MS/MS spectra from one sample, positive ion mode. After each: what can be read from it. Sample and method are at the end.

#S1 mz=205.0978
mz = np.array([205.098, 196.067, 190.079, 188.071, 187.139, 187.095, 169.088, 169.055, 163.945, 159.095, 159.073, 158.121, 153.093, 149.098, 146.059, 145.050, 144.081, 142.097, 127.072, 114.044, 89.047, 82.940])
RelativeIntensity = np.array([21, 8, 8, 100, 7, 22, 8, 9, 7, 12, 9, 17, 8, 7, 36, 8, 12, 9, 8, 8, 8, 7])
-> The ion is C11H13N2O2+. It comes off at 0.9 min.
Fragment ions: 144.081: C10H10N+ | 146.059: C9H8NO+ | 188.071: C11H10NO2+ | 205.098: precursor
Chance of each structure for C11H12N2O2 [M+H]+: Tryptophan, NC(Cc1c[nH]c2ccccc12)C(=O)O: 24% | 2-(1H-indol-3-ylmethylamino)acetic acid, O=C(O)CNCc1c[nH]c2ccccc12: 4% | other: 72%

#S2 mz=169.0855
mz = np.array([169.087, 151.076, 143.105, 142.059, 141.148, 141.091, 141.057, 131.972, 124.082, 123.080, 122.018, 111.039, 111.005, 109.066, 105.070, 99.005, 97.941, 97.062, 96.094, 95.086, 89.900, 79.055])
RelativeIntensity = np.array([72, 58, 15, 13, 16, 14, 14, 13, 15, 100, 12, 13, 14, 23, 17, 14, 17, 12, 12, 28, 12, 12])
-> The ion is C9H13O3+. It comes off at 2.2 min.
Fragment ions: 79.055: C6H7+ | 95.086: C7H11+ | 105.070: C8H9+ | 123.080: C8H11O+ | 141.091: C8H13O2+ | 151.076: C9H11O2+ | 169.087: precursor

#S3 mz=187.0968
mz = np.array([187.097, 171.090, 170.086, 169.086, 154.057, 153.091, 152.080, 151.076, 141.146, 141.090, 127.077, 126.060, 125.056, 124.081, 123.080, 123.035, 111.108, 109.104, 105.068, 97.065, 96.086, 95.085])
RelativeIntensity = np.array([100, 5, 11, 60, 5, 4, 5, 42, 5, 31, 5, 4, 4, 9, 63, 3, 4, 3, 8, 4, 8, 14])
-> C9H15O4+; most likely C9H14O4 as [M+H]+. No structure assigned. It comes off at 2.3 min.
Fragment ions: 95.085: C7H11+ | 97.065: C6H9O+ | 123.080: C8H11O+ | 141.090: C8H13O2+ | 151.076: C9H11O2+ | 169.086: C9H13O3+ | 187.097: precursor

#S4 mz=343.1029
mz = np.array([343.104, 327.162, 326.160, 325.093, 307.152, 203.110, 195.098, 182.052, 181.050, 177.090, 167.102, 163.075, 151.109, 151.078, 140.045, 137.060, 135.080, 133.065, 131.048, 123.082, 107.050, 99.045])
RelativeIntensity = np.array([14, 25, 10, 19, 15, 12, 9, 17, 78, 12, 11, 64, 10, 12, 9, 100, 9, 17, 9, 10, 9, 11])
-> The ion is C15H19O9+. It comes off at 3.0 min.
Fragment ions: 99.045: C5H7O2+ | 107.050: C7H7O+ | 131.048: C9H7O+ | 133.065: C9H9O+ | 135.080: C9H11O+ | 137.060: C8H9O2+ | 163.075: C10H11O2+ | 177.090: C11H13O2+ | 181.050: C9H9O4+ | 325.093: C15H17O8+ | 343.104: precursor
Chance of each structure for C15H20O10 [M+H-H2O]+: COc1cc(C(=O)OCC2OC(O)C(O)C(O)C2O)cc(OC)c1O: 30% | Benzoic acid + 1O, 2MeO, O-Hex, COc1cc(C(=O)OC2OC(CO)C(O)C(O)C2O)cc(OC)c1O: 6% | other: 64%

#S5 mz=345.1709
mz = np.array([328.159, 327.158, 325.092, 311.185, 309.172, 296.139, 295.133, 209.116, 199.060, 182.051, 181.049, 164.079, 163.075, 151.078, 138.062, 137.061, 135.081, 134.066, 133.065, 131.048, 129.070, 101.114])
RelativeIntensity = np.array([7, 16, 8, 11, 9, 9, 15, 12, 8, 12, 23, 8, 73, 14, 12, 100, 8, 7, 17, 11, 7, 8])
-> The ion is C20H25O5+. Likely class: Dibenzylbutane lignans. It comes off at 3.0 min.
Fragment ions: 129.070: C10H9+ | 131.048: C9H7O+ | 133.065: C9H9O+ | 135.081: C9H11O+ | 137.061: C8H9O2+ | 163.075: C10H11O2+ | 181.049: C9H9O4+ | 199.060: C9H11O5+ | 209.116: C12H17O3+ | 295.133: C19H19O3+ | 327.158: C20H23O4+

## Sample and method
Species: Homo sapiens
Acquired on: maXis
Preparation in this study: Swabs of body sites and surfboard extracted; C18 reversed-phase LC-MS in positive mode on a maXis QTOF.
This injection: material: skin swab: Chest; method: C18 reversed phase, positive mode, maXis
Project: Surferbiome Ireland
